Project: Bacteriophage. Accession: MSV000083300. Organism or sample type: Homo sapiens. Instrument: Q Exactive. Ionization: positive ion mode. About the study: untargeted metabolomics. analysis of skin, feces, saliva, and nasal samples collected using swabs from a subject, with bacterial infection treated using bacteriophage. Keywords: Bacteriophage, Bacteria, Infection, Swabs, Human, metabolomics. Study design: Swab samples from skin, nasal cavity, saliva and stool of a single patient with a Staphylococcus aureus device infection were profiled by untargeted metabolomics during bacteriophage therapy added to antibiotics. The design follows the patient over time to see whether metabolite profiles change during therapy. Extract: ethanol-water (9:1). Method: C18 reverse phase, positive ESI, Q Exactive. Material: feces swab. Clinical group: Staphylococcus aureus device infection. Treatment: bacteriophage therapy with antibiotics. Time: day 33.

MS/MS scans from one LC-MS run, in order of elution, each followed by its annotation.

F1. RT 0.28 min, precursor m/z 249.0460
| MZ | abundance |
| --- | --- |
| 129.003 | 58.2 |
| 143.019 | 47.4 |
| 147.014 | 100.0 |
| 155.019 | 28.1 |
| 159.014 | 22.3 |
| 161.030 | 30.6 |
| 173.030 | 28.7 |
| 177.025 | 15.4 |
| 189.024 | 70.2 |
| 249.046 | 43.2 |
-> Unknown.

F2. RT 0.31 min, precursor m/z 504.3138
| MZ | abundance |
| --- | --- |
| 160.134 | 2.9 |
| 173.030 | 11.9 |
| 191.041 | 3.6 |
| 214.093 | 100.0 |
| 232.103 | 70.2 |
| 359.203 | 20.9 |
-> No confident match or formula.

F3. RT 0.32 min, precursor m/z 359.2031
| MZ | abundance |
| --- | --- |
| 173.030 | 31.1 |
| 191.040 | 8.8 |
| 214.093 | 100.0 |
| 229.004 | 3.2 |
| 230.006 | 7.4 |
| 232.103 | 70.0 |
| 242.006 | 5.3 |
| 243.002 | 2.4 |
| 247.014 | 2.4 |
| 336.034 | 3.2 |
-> Not annotated.

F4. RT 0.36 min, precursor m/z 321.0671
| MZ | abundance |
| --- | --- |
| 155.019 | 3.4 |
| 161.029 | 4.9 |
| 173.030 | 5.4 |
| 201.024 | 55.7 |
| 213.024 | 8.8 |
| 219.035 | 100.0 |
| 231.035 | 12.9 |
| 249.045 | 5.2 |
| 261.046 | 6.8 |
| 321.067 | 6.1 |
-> Unknown.

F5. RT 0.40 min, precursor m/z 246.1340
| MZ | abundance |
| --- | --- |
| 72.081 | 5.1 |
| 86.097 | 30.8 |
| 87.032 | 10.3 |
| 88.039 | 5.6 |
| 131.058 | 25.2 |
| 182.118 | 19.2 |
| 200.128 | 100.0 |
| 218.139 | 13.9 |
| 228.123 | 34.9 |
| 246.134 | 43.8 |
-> The ion is C11H20NO5+.
Assigned peaks: 246.134: precursor; 228.123: C11H18NO4+ loss of H2O; 218.139: C10H20NO4+ loss of CO; 200.128: C10H18NO3+ loss of CH2O2; 182.118: C10H16NO2+ loss of CH2O2 + H2O; 88.039: C3H6NO2+; 86.097: C5H12N+; 72.081: C4H10N+

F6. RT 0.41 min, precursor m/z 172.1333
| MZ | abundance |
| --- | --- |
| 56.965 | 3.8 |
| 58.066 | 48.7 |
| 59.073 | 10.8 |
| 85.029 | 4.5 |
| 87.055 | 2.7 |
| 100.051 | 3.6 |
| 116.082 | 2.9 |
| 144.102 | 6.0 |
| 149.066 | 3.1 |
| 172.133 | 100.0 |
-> The ion is C9H18NO2+.
Structure candidates for C9H18NO2 [M]+, most likely first: [(E)-4-ethoxy-4-oxobut-2-enyl]-trimethylazanium, CCOC(=O)C=CC[N+](C)(C)C, p=45%; 2-ethoxycarbonylprop-2-enyl(trimethyl)azanium, C=C(C[N+](C)(C)C)C(=O)OCC, p=3%; none of these, p=52%
Assigned peaks: 172.133: precursor; 144.102: C7H14NO2+ loss of C2H4; 85.029: C4H5O2+ loss of C5H13N; 58.066: C3H8N+

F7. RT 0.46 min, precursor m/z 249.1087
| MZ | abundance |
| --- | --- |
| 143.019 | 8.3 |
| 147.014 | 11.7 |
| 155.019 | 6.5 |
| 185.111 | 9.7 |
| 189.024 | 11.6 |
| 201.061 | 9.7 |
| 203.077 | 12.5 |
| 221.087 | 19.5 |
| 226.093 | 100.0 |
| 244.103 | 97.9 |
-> Unknown.

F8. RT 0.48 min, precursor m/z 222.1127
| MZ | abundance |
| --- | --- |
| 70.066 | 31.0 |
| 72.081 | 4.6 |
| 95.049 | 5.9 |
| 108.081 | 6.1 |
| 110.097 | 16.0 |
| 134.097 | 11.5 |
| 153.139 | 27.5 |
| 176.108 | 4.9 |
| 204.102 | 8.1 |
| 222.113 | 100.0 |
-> The ion is C12H16NO3+.
Assigned peaks: 222.113: precursor; 204.102: C12H14NO2+ loss of H2O; 176.108: C11H14NO+ loss of CH2O2; 134.097: C9H12N+ loss of C3H4O3; 110.097: C7H12N+; 108.081: C7H10N+; 95.049: C6H7O+; 72.081: C4H10N+; 70.066: C4H8N+
